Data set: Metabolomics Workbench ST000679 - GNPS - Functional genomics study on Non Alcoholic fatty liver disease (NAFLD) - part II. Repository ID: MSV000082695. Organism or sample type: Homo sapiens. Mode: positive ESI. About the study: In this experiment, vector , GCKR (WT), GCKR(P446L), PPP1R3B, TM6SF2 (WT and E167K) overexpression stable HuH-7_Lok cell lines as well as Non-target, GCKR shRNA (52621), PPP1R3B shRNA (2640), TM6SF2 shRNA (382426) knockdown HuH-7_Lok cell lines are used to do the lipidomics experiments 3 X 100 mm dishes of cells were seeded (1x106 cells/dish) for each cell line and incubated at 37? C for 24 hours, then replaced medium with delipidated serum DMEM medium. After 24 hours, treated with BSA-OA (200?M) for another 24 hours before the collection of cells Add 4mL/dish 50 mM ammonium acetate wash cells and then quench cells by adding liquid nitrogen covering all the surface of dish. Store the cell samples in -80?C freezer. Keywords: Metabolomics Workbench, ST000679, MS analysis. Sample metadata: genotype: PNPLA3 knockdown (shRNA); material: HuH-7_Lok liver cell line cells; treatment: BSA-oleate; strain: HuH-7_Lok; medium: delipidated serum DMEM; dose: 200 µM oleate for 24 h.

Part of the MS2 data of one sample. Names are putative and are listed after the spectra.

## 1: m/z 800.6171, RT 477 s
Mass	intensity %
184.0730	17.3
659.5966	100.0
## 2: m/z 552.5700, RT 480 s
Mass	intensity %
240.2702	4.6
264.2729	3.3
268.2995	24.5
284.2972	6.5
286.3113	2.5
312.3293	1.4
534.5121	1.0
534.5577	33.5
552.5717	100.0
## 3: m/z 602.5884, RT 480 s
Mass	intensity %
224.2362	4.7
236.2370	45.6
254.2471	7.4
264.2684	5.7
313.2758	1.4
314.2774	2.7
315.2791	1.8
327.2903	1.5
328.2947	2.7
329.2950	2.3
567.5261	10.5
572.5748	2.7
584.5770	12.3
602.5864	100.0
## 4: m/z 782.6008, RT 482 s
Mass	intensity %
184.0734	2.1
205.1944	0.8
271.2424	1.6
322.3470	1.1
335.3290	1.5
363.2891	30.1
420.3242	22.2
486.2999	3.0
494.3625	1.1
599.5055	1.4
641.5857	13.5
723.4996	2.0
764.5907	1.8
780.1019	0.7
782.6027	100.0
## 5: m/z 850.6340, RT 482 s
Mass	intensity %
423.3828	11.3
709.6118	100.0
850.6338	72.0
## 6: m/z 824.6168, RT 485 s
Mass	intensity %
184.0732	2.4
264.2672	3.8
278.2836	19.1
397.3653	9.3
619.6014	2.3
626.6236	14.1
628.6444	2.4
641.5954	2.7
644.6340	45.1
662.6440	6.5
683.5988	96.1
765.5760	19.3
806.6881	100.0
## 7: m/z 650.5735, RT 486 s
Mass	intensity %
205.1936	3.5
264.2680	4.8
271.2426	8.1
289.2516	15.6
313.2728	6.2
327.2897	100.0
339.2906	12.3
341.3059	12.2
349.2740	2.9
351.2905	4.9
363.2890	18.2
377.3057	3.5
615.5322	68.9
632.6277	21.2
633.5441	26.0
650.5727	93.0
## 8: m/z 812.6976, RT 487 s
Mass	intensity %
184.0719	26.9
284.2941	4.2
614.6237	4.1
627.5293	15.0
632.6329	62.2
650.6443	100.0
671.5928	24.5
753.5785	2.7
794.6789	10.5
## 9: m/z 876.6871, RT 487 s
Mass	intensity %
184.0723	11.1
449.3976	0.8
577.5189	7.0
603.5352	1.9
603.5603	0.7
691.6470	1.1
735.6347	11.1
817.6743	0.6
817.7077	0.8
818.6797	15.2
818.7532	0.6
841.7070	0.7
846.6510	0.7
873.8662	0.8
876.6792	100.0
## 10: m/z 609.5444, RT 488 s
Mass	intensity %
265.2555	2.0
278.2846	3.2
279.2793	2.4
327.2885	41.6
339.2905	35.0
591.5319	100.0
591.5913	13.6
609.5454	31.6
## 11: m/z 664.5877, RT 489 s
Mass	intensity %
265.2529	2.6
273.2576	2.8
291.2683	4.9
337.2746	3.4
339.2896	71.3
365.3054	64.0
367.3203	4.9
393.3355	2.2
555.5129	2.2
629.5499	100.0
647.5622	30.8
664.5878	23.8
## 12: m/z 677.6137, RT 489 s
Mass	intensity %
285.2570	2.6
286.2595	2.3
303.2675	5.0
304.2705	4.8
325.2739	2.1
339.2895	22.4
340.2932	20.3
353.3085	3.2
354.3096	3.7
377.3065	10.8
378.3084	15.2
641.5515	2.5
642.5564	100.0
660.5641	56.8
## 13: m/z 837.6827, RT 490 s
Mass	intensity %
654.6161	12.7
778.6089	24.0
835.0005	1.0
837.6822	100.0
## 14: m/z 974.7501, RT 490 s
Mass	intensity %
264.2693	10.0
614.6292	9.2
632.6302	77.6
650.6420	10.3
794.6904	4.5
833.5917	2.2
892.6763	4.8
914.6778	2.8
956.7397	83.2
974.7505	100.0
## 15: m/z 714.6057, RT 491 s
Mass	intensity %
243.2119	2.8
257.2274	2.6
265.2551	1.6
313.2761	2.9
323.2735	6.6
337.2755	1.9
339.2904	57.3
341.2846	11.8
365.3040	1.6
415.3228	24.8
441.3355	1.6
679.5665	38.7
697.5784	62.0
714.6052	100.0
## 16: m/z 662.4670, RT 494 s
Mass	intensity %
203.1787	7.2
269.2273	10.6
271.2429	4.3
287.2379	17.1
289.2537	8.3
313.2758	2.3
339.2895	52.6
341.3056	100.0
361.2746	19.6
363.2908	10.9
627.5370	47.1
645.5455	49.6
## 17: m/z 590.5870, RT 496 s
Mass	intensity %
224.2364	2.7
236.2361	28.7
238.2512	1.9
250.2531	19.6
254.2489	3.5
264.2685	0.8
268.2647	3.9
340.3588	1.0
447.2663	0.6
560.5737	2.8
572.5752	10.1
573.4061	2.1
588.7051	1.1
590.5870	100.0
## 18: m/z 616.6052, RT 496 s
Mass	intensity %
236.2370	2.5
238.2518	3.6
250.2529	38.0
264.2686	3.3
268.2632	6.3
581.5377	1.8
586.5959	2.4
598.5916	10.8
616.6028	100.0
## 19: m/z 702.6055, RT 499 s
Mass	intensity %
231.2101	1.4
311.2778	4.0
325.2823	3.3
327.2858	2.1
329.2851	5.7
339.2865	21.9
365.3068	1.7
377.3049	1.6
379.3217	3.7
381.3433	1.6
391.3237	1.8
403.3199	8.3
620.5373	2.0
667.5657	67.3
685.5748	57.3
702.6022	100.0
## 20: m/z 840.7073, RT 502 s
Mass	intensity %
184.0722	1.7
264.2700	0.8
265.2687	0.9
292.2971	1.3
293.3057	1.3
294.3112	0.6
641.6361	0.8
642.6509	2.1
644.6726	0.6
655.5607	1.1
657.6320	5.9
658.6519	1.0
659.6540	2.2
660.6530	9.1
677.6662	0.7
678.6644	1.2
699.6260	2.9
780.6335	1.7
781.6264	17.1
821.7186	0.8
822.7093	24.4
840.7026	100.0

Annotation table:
1 (800.6171): Composition C45H87NO8P+; not identified further. Class: Glycerophospholipids.
Peaks:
184.0730 C5H15NO4P+
659.5966 C43H79O4+
2 (552.5700): Likely formula C36H73NO2 ([M+H]+, ion C36H74NO2+).
Candidates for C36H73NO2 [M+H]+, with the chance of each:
N-[(2S,3R)-3-hydroxyoctadecan-2-yl]octadecanamide, CCCCCCCCCCCCCCCCCC(=O)NC(C)C(O)CCCCCCCCCCCCCCC: 0.30
N-(12-hydroxyoctadecyl)octadecanamide, CCCCCCCCCCCCCCCCCC(=O)NCCCCCCCCCCCC(O)CCCCCC: 0.04
none of these: 0.66
Peaks:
268.2995 C18H38N+
286.3113 C18H40NO+
534.5577 C36H72NO+ (H2O lost)
552.5717 precursor
3 (602.5884): Composition C40H76NO2+; not identified further. Class: Sphingolipids.
Peaks:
224.2362 C15H30N+
236.2370 C16H30N+
254.2471 C16H32NO+
264.2684 C18H34N+
572.5748 C39H74NO+ (CH2O lost)
584.5770 C40H74NO+ (H2O lost)
602.5864 precursor
4 (782.6008): Composition C45H85NO7P+; not identified further. Class: Glycerophospholipids.
Peaks:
184.0734 C5H15NO4P+
271.2424 C20H31+
335.3290 C23H43O+
363.2891 C23H39O3+
486.2999 C25H45NO6P+
641.5857 C43H77O3+
764.5907 C45H83NO6P+ (H2O lost)
782.6027 precursor
5 (850.6340): Level 3: PE 44:5 | C49H88NO8P | [M+H]+.
Peaks:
423.3828 C27H51O3+
709.6118 C47H81O4+
850.6338 precursor
6 (824.6168): Fragments are those of a phosphatidylethanolamine. Mass fits PE 42:4, C47H86NO8P, as [M+H]+. Sum composition; the individual chains are not resolved.
Peaks:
278.2836 C19H36N+
397.3653 C25H49O3+
626.6236 C43H80NO+
644.6340 C43H82NO2+
662.6440 C43H84NO3+
683.5988 C45H79O4+
765.5760 C45H82O7P+ (C2H5NO lost)
7 (650.5735): [M+NH4]+ of DG 17:0_20:3, C40H72O5 (rule-based lipid annotation).
Peaks:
264.2680 C18H34N+
271.2426 C20H31+
289.2516 C20H33O+
313.2728 C19H37O3+
327.2897 C20H39O3+
339.2906 C21H39O3+
341.3059 C21H41O3+
351.2905 C22H39O3+
363.2890 C23H39O3+
615.5322 C40H71O4+ (H2O + NH3 lost)
633.5441 C40H73O5+ (NH3 lost)
650.5727 precursor
8 (812.6976): Likely formula C48H93NO8 ([M+H]+, ion C48H94NO8+).
Peaks:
184.0719 C9H12O4+•
284.2941 C18H38NO+
614.6237 C42H80NO+
632.6329 C42H82NO2+
650.6443 C42H84NO3+
9 (876.6871): [M+H]+ of PC O-44:6, C52H94NO7P (rule-based lipid annotation).
Peaks:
184.0723 C5H15NO4P+
449.3976 C29H53O3+
577.5189 C37H69O4+
603.5352 C39H71O4+
818.6797 C50H93NO5P+ (C2H2O2 lost)
876.6792 precursor
10 (609.5444): Likely formula C38H72O5 ([M+H]+, ion C38H73O5+). Class: Glycerolipids.
Peaks:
327.2885 C20H39O3+
339.2905 C21H39O3+
591.5319 C38H71O4+ (H2O lost)
609.5454 precursor
11 (664.5877): Head-group and chain ions give diacylglycerol: DG 18:1_20:2, C41H74O5, [M+NH4]+. Chain lengths come from the fragments; sn-positions and double-bond positions are open.
Peaks:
291.2683 C20H35O+
339.2896 C21H39O3+
365.3054 C23H41O3+
367.3203 C23H43O3+
629.5499 C41H73O4+ (H2O + NH3 lost)
647.5622 C41H75O5+ (NH3 lost)
664.5878 precursor
12 (677.6137): No confident match or formula.
13 (837.6827): [M+Na]+ of SM 42:1;O2, C47H95N2O6P.
Peaks:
778.6089 C44H86NNaO6P+ (C3H9N lost)
837.6822 precursor
14 (974.7501): Likely formula C54H103NO13 ([M+H]+, ion C54H104NO13+). Class: Sphingolipids.
Peaks:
264.2693 C18H34N+
632.6302 C42H82NO2+
650.6420 C42H84NO3+
794.6904 C48H92NO7+
892.6763 C48H94NO13+ (C6H10 lost)
956.7397 C54H102NO12+ (H2O lost)
974.7505 precursor
15 (714.6057): diacylglycerol; DG 18:1_24:5; C45H76O5; [M+NH4]+.
Peaks:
243.2119 C18H27+
257.2274 C19H29+
323.2735 C24H35+
339.2904 C21H39O3+
341.2846 C24H37O+
415.3228 C27H43O3+
679.5665 C45H75O4+ (H2O + NH3 lost)
697.5784 C45H77O5+ (NH3 lost)
714.6052 precursor
16 (662.4670): Not annotated.
17 (590.5870): Composition C39H76NO2+; not identified further. Class: Sphingolipids.
Peaks:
224.2364 C15H30N+
236.2361 C16H30N+
238.2512 C16H32N+
250.2531 C17H32N+
254.2489 C16H32NO+
268.2647 C17H34NO+
560.5737 C38H74NO+ (CH2O lost)
572.5752 C39H74NO+ (H2O lost)
590.5870 precursor
18 (616.6052): Composition C41H78NO2+; not identified further. Class: Sphingolipids.
Peaks:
236.2370 C16H30N+
238.2518 C16H32N+
250.2529 C17H32N+
264.2686 C18H34N+
268.2632 C17H34NO+
598.5916 C41H76NO+ (H2O lost)
616.6028 precursor
19 (702.6055): Fragments are those of a diacylglycerol. Mass fits DG 18:1_23:4, C44H76O5, as [M+NH4]+. Chain lengths come from the fragments; sn-positions and double-bond positions are open.
Peaks:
329.2851 C23H37O+
379.3217 C24H43O3+
403.3199 C26H43O3+
667.5657 C44H75O4+ (H2O + NH3 lost)
685.5748 C44H77O5+ (NH3 lost)
702.6022 precursor
20 (840.7073): No annotation.
